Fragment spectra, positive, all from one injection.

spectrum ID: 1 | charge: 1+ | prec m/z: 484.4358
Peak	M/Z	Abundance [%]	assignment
1	57.070	18	C4H9+
2	60.080	6
3	69.069	5	C5H9+
4	85.029	100	C4H5O2+
5	86.032	17
6	107.085	4	C8H11+
7	112.007	4
8	145.105	5
$$$$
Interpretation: Ion formula C29H58NO4+; adduct and structure open. Class: Fatty Acyls. Retention 6.5 min.

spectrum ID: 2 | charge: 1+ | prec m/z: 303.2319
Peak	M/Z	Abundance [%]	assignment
1	55.054	100	C4H7+
2	57.070	87	C4H9+
3	67.055	46	C5H7+
4	69.070	52	C5H9+
5	79.053	42	C6H7+
6	91.053	89
7	93.070	53	C7H9+
8	94.073	33
9	95.085	55	C7H11+
10	121.065	39	C8H9O+
$$$$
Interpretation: Ion formula C20H31O2+; adduct and structure open. Retention 7.4 min.

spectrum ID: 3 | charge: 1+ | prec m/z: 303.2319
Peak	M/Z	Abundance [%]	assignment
1	57.070	26	C4H9+
2	60.052	12
3	67.053	12	C5H7+
4	69.070	24	C5H9+
5	81.068	20
6	95.085	56	C7H11+
7	105.069	12	C8H9+
8	173.096	17	C12H13O+
9	173.143	12
10	303.231	100	precursor
$$$$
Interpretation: Ion formula C20H31O2+; adduct and structure open. Retention 7.6 min.

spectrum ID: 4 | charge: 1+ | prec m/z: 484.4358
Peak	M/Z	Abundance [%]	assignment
1	60.080	14	C3H10N+
2	85.028	54	C4H5O2+
3	85.101	2	C6H13+
4	86.032	3
5	144.102	3	C7H14NO2+
6	425.362	10	C26H49O4+ (C3H9N lost)
7	426.364	4
8	484.435	100	precursor
$$$$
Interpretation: CAR 22:0, C29H57NO4, [M+H]+; acylcarnitine by its class-specific fragments. The spectrum gives chain length, not branching or attachment site. Retention 6.5 min.

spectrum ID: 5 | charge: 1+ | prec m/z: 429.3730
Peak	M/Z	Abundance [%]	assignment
1	57.070	11	C4H9+
2	71.085	14	C5H11+
3	85.100	11	C6H13+
4	163.111	16	C11H15O+
5	165.090	100	C10H13O2+
6	166.093	14
7	177.090	7
8	191.106	9	C12H15O2+
9	205.121	8
10	429.372	27	precursor
$$$$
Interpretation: Ion formula C29H49O2+; adduct and structure open. Class: Prenol lipids. Retention 10.9 min.

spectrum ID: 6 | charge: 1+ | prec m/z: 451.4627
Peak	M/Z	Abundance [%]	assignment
1	55.054	99	C4H7+
2	57.070	94	C4H9+
3	69.070	100	C5H9+
4	70.073	7
5	71.085	36	C5H11+
6	83.086	30	C6H11+
7	85.101	26	C6H13+
8	97.101	20	C7H13+
9	158.190	30	C10H24N+
10	268.298	18
$$$$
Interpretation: Ion C29H59N2O+, likely [M+H]+ of C29H58N2O; structure open. Retention 10.7 min.
Ranked candidates for C29H58N2O [M+H]+: CCCCCCCCC=CCCCCCCCCNC(=O)NCCCCCCCCCC (in silico): 0.20; other: 0.80

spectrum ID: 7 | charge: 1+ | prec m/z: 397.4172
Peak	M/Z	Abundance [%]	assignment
1	57.071	6	C4H9+
2	71.086	7	C5H11+
3	85.100	4	C6H13+
4	130.159	2	C8H20N+
5	158.190	2	C10H24N+
6	186.221	41	C12H28N+
7	187.226	3
8	214.252	2	C14H32N+
9	397.415	100	precursor
$$$$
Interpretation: Ion C25H53N2O+, likely [M+H]+ of C25H52N2O; structure open. Class: Organic carbonic acids and derivatives. Retention 9.9 min.
Ranked candidates for C25H52N2O [M+H]+: 1,3-didodecylurea, CCCCCCCCCCCCNC(=O)NCCCCCCCCCCCC: 0.45; other: 0.55

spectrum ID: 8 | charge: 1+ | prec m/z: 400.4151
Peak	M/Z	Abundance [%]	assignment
1	56.048	34
2	57.070	74	C4H9+
3	73.030	10
4	74.060	100	C3H8NO+
5	79.056	18
6	81.068	10
7	91.054	41
8	119.085	26
9	162.125	21
10	231.118	33
$$$$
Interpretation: Ion formula C25H54NO2+; adduct and structure open. Retention 6.4 min.
Ranked candidates for C25H50O2 [M+NH4]+: Pentacosanoic acid, CCCCCCCCCCCCCCCCCCCCCCCCC(=O)O: 0.21; Stearyl heptanoate, CCCCCCCCCCCCCCCCCCOC(=O)CCCCCC: 0.06; Methyl tetracosanoate, CCCCCCCCCCCCCCCCCCCCCCCC(=O)OC: 0.04; other: 0.69

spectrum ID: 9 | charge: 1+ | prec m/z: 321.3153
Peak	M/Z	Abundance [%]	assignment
1	55.055	100	C4H7+
2	57.071	10	C4H9+
3	67.054	14	C5H7+
4	69.070	6	C5H9+
5	79.054	12	C6H7+
6	81.069	16	C6H9+
7	82.072	4
8	93.068	6
$$$$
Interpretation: Ion formula C22H41O+; adduct and structure open. Retention 8.8 min.

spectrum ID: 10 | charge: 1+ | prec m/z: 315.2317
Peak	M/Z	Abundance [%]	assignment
1	53.938	20
2	55.054	59	C4H7+
3	57.071	28	C4H9+
4	68.058	21
5	69.071	22	C5H9+
6	77.039	74	C6H5+
7	91.054	87	C7H7+
8	105.070	100	C8H9+
9	128.061	24
10	131.085	19	C10H11+
$$$$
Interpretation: Ion formula C21H31O2+; adduct and structure open. Retention 7.4 min.

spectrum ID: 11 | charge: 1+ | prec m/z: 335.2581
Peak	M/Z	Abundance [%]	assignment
1	55.018	48	C3H3O+
2	55.054	100	C4H7+
3	65.038	28	C5H5+
4	67.054	59	C5H7+
5	69.070	50	C5H9+
6	77.039	21	C6H5+
7	79.054	23	C6H7+
8	91.054	57	C7H7+
9	95.049	36	C6H7O+
10	109.064	65	C7H9O+
$$$$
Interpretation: Ion formula C21H35O3+; adduct and structure open. Retention 6.4 min.

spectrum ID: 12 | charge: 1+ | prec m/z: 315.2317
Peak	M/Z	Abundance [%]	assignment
1	55.055	71	C4H7+
2	57.070	40	C4H9+
3	69.070	100	C5H9+
4	79.054	30	C6H7+
5	81.071	27
6	105.068	31
7	119.084	40
8	121.027	23	C7H5O2+
9	142.077	22	C11H10+•
10	147.043	28	C9H7O2+
$$$$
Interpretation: Ion formula C21H31O2+; adduct and structure open. Retention 7.5 min.

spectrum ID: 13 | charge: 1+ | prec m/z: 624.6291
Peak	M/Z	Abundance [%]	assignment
1	69.070	1	C5H9+
2	71.086	1	C5H11+
3	121.099	2
4	263.177	1
5	311.293	11	C20H39O2+
6	340.356	8	C22H46NO+
7	341.362	3
8	606.618	3	C40H80NO2+ (H2O lost)
9	607.619	2
10	624.628	100	precursor
$$$$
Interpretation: Ion formula C40H82NO3+; adduct and structure open. Retention 10.9 min.

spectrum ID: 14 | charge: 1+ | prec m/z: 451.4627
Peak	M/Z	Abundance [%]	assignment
1	55.054	94	C4H7+
2	56.057	10
3	57.070	100	C4H9+
4	58.073	11
5	69.070	91	C5H9+
6	71.085	26	C5H11+
7	83.086	35	C6H11+
8	85.100	30
9	97.100	20
10	158.188	16
$$$$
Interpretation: Ion C29H59N2O+, likely [M+H]+ of C29H58N2O; structure open. Retention 10.8 min.
Ranked candidates for C29H58N2O [M+H]+: CCCCCCCCC=CCCCCCCCCNC(=O)NCCCCCCCCCC (in silico): 0.20; other: 0.80

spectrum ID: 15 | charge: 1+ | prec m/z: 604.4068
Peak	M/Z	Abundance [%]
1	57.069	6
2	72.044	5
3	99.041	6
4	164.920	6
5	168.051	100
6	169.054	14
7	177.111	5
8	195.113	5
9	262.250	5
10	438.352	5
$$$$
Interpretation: Not annotated. Retention 8.3 min.

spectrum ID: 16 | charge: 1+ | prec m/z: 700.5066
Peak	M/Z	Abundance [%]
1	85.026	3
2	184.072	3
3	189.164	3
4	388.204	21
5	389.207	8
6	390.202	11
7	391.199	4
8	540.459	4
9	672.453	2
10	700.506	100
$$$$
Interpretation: Unassigned. Retention 8.0 min.

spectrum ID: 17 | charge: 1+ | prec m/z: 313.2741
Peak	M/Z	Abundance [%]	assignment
1	55.054	93	C4H7+
2	57.034	100	C3H5O+
3	57.070	79	C4H9+
4	67.055	36	C5H7+
5	71.086	13	C5H11+
6	77.039	19	C6H5+
7	79.053	18
8	81.071	14
9	91.054	16	C7H7+
10	128.062	23
$$$$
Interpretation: Ion formula C19H37O3+; adduct and structure open. Retention 6.2 min.
Ranked candidates for C19H36O3 [M+H]+: Glycidyl Palmitate, CCCCCCCCCCCCCCCC(=O)OCC1CO1: 0.09; other: 0.91

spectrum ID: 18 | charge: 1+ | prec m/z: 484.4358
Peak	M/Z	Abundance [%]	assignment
1	57.070	11	C4H9+
2	60.081	21	C3H10N+
3	72.080	11
4	85.028	39	C4H5O2+
5	144.100	7
6	201.126	12
7	350.216	11
8	425.364	6	C26H49O4+ (C3H9N lost)
9	426.368	8
10	484.436	100	precursor
$$$$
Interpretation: CAR 22:0, C29H57NO4, [M+H]+; acylcarnitine by its class-specific fragments. Branching and the place of the chain on the backbone are not determined. Retention 6.5 min.

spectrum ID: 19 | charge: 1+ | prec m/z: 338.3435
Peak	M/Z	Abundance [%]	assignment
1	55.018	16	C3H3O+
2	55.055	100	C4H7+
3	57.070	46	C4H9+
4	67.055	10	C5H7+
5	68.051	5
6	69.070	29	C5H9+
7	77.039	5	C6H5+
8	79.054	7	C6H7+
9	81.069	5	C6H9+
10	93.069	5
$$$$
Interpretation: Ion formula C22H44NO+; adduct and structure open. Retention 9.0 min.

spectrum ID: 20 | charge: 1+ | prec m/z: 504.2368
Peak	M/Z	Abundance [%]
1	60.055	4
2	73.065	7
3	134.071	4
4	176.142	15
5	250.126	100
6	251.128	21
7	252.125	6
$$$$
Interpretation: Unknown. Retention 7.5 min.

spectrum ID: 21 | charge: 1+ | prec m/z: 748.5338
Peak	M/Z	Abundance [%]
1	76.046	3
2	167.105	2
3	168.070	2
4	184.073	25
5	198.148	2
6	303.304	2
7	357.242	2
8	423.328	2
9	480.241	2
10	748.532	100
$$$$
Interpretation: Unknown. Retention 9.2 min.

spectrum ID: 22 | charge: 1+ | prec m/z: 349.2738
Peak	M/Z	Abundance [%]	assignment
1	55.054	100	C4H7+
2	67.055	69	C5H7+
3	68.057	24
4	69.070	32	C5H9+
5	77.039	32	C6H5+
6	79.055	38	C6H7+
7	91.054	24	C7H7+
8	95.084	21
9	123.081	64	C8H11O+
10	135.080	27	C9H11O+
$$$$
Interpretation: Ion C22H37O3+, likely [M+H]+ of C22H36O3; structure open. Retention 6.8 min.

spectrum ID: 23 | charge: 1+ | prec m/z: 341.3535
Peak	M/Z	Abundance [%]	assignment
1	57.070	100	C4H9+
2	74.097	16	C4H12N+
3	130.158	37	C8H20N+
4	131.162	6
$$$$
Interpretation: Ion C21H45N2O+, likely [M+H]+ of C21H44N2O; structure open. Class: Organic carbonic acids and derivatives. Retention 8.1 min.
Ranked candidates for C21H44N2O [M+H]+: 1,1-dibutyl-3-dodecylurea, CCCCCCCCCCCCNC(=O)N(CCCC)CCCC: 0.48; other: 0.52

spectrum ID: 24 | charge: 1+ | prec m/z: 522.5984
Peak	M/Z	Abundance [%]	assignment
1	57.070	13	C4H9+
2	58.065	9	C3H8N+
3	71.086	6	C5H11+
4	85.100	3	C6H13+
5	268.299	3	C18H38N+
6	270.315	10	C18H40N+
7	271.318	3
8	296.331	2	C20H42N+
9	298.346	13	C20H44N+
10	522.597	100	precursor
$$$$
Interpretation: Ion formula C36H76N+; adduct and structure open. Class: Organonitrogen compounds. Retention 9.3 min.

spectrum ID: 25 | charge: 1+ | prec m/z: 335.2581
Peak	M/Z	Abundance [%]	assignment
1	69.070	29	C5H9+
2	81.070	28	C6H9+
3	95.085	23	C7H11+
4	97.064	17	C6H9O+
5	109.064	65	C7H9O+
6	123.081	19	C8H11O+
7	165.126	22	C11H17O+
8	279.196	48	C17H27O3+ (C4H8 lost)
9	317.246	26	C21H33O2+ (H2O lost)
10	335.258	100	precursor
$$$$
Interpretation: Ion formula C21H35O3+; adduct and structure open. Retention 6.4 min.

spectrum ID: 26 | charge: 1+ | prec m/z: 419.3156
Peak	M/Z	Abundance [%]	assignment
1	57.070	81	C4H9+
2	65.038	47	C5H5+
3	66.041	13
4	71.086	14	C5H11+
5	81.069	13
6	93.034	47	C6H5O+
7	100.988	8
8	121.027	34	C7H5O2+
9	149.023	100	C8H5O3+
10	184.035	7
$$$$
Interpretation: Neutral formula C26H42O4 ([M+H]+); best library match Diisononyl phthalate, SMILES CC(C)CCCCCCOC(=O)c1ccccc1C(=O)OCCCCCCC(C)C. Isomers are not excluded. Compound class: Benzenoids / Benzene and substituted derivatives. Retention 9.7 min.

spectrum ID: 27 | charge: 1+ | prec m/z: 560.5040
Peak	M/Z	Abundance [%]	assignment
1	60.045	77	C2H6NO+
2	81.070	43	C6H9+
3	95.085	35	C7H11+
4	257.225	48	C19H29+
5	258.228	36
6	274.254	66	C19H32N+
7	275.237	100	C19H31O+
8	276.237	38
9	286.274	41	C17H36NO2+
10	560.504	88	precursor
$$$$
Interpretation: Ion formula probably C36H66NO3+. Retention 9.5 min.

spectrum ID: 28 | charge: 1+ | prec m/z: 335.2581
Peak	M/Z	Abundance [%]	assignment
1	55.018	29	C3H3O+
2	55.054	100	C4H7+
3	67.054	34	C5H7+
4	69.070	42	C5H9+
5	79.053	37	C6H7+
6	81.069	29	C6H9+
7	91.054	35	C7H7+
8	95.049	29	C6H7O+
9	109.065	47	C7H9O+
10	121.064	24	C8H9O+
$$$$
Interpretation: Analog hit: Dihydrotestosterone | CC12CCC3C(CCC4CC(=O)CCC43C)C1CCC2O | [M+H]+ | delta +44.0262 | +C2H4O. So [M+H]+ of C21H34O3. The formula is firmer than the structure. Retention 6.4 min.

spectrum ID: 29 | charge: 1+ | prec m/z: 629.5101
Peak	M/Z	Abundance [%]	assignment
1	113.070	25	C5H9N2O+
2	114.054	14	C5H8NO2+
3	131.083	8
4	132.064	6
5	321.253	26	C19H33N2O2+
6	339.263	62	C19H35N2O3+
7	340.267	13
8	357.275	25	C19H37N2O4+
9	611.500	16	C35H67N2O6+ (H2O lost)
10	629.509	100	precursor
$$$$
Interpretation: Ion C35H69N2O7+, likely [M+H]+ of C35H68N2O7; structure open. Retention 6.4 min.

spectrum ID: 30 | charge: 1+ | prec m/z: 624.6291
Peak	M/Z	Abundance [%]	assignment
1	56.050	1	C3H6N+
2	85.100	1	C6H13+
3	97.100	1	C7H13+
4	102.091	2	C5H12NO+
5	285.296	1
6	311.295	8	C20H39O2+
7	315.196	1
8	340.358	9	C22H46NO+
9	341.357	2
10	624.629	100	precursor
$$$$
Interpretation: Ion formula C40H82NO3+; adduct and structure open. Class: Fatty Acyls. Retention 11.0 min.
Ranked candidates for C40H81NO3 [M+H]+: 2-[2-hydroxyethyl(octadecyl)amino]ethyl octadecanoate, CCCCCCCCCCCCCCCCCCN(CCO)CCOC(=O)CCCCCCCCCCCCCCCCC: 0.19; other: 0.81

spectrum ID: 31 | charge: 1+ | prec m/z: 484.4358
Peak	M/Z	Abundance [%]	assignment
1	60.081	18	C3H10N+
2	71.086	2	C5H11+
3	85.028	48	C4H5O2+
4	86.031	3
5	89.060	2
6	144.102	3	C7H14NO2+
7	349.207	3
8	425.364	7	C26H49O4+ (C3H9N lost)
9	484.435	100	precursor
$$$$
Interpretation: [M+H]+ of CAR 22:0, C29H57NO4 (rule-based lipid annotation). Retention 6.5 min.

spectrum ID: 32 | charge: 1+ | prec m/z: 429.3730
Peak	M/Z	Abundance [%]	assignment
1	57.070	19	C4H9+
2	71.086	17	C5H11+
3	163.112	15	C11H15O+
4	164.083	15	C10H12O2+•
5	165.091	100	C10H13O2+
6	166.095	11
7	175.111	13	C12H15O+
8	205.122	19	C13H17O2+
9	219.137	8	C14H19O2+
10	429.372	38	precursor
$$$$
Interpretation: Ion formula C29H49O2+; adduct and structure open. Class: Prenol lipids. Retention 11.0 min.
Ranked candidates: Cc1c(C)c2c(c(C)c1O)C=CC(C)(CCCC(C)CCCC(C)CCCC(C)C)O2 as [M+H]+: 0.12; Tocopherylquinone, CC1=C(C)C(=O)C(CCC(C)(O)CCCC(C)CCCC(C)CCCC(C)C)=C(C)C1=O as [M+H-H2O]+: 0.09; Cc1c(C)c2c(c(C)c1O)CCC(C)(CCCC(C)CCCC(C)CCCC(C)(C)O)O2 as [M+H-H2O]+: 0.04; 13-hydroxy-alpha-tocopherol, Cc1c(C)c2c(c(C)c1O)CCC(C)(CCCC(C)CCCC(C)CCCC(C)CO)O2 as [M+H-H2O]+: 0.03; other: 0.72

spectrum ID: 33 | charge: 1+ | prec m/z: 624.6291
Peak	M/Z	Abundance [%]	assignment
1	57.070	2	C4H9+
2	175.146	1
3	275.235	1
4	292.263	1	C19H34NO+
5	311.294	6	C20H39O2+
6	317.212	1
7	340.357	12	C22H46NO+
8	341.359	1
9	356.258	1
10	624.629	100	precursor
$$$$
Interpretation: Ion formula C40H82NO3+; adduct and structure open. Retention 10.9 min.
Ranked candidates for C40H81NO3 [M+H]+: 2-[2-hydroxyethyl(octadecyl)amino]ethyl octadecanoate, CCCCCCCCCCCCCCCCCCN(CCO)CCOC(=O)CCCCCCCCCCCCCCCCC: 0.14; 2-(1-hydroxyicosan-3-ylamino)ethyl octadecanoate, CCCCCCCCCCCCCCCCCC(=O)OCCNC(CCO)CCCCCCCCCCCCCCCCC: 0.04; other: 0.82

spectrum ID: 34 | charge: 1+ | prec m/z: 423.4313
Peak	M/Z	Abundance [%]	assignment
1	57.070	7	C4H9+
2	71.086	8	C5H11+
3	83.086	6	C6H11+
4	97.100	6
5	130.159	25	C8H20N+
6	131.162	6
7	184.205	9	C12H26N+
8	268.300	42	C18H38N+
9	269.301	15
10	423.431	100	precursor
$$$$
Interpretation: Ion C27H55N2O+, likely [M+H]+ of C27H54N2O; structure open. Retention 9.9 min.
Ranked candidates for C27H54N2O [M+H]+: CCCCCCCCC=CCCCCCCCCNC(=O)NCCCCCCCC (in silico): 0.22; other: 0.78

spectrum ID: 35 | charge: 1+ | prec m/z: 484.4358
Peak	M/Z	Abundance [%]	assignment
1	55.054	5	C4H7+
2	57.034	12	C3H5O+
3	57.071	12	C4H9+
4	84.080	5	C5H10N+
5	85.028	100	C4H5O2+
6	190.119	5
7	200.139	5
8	262.072	5
$$$$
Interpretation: Ion formula C29H58NO4+; adduct and structure open. Class: Fatty Acyls. Retention 6.5 min.

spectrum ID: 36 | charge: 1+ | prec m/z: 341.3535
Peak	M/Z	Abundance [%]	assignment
1	57.070	21	C4H9+
2	100.076	5	C5H10NO+
3	130.158	100	C8H20N+
4	131.163	11
5	156.139	8	C9H18NO+
6	186.220	6
7	341.353	22	precursor
$$$$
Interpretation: Ion C21H45N2O+, likely [M+H]+ of C21H44N2O; structure open. Class: Organic carbonic acids and derivatives. Retention 8.0 min.
Ranked candidates for C21H44N2O [M+H]+: 1,1-dibutyl-3-dodecylurea, CCCCCCCCCCCCNC(=O)N(CCCC)CCCC: 0.48; other: 0.52

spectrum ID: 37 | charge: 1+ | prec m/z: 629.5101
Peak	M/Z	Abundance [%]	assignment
1	113.070	25	C5H9N2O+
2	114.055	9	C5H8NO2+
3	131.081	11	C5H11N2O2+
4	321.253	16	C19H33N2O2+
5	322.257	6
6	339.264	57	C19H35N2O3+
7	340.267	10
8	357.275	17	C19H37N2O4+
9	611.497	8	C35H67N2O6+ (H2O lost)
10	629.509	100	precursor
$$$$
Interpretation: Ion C35H69N2O7+, likely [M+H]+ of C35H68N2O7; structure open. Retention 6.3 min.

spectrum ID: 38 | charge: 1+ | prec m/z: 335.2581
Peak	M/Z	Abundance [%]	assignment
1	55.018	26	C3H3O+
2	55.054	42	C4H7+
3	67.054	19	C5H7+
4	69.070	35	C5H9+
5	81.070	32	C6H9+
6	93.069	16	C7H9+
7	95.049	19	C6H7O+
8	95.086	17	C7H11+
9	109.065	100	C7H9O+
10	110.067	15
$$$$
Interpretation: Ion formula C21H35O3+; adduct and structure open. Retention 6.4 min.

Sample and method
Organism or sample type: Tunicata
Acquired on: 6545 Q-TOF LC/MS
Preparation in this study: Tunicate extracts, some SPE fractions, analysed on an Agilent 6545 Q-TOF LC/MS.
Sample: method: Agilent 6545 Q-TOF LC/MS; material: tunicate
Dataset: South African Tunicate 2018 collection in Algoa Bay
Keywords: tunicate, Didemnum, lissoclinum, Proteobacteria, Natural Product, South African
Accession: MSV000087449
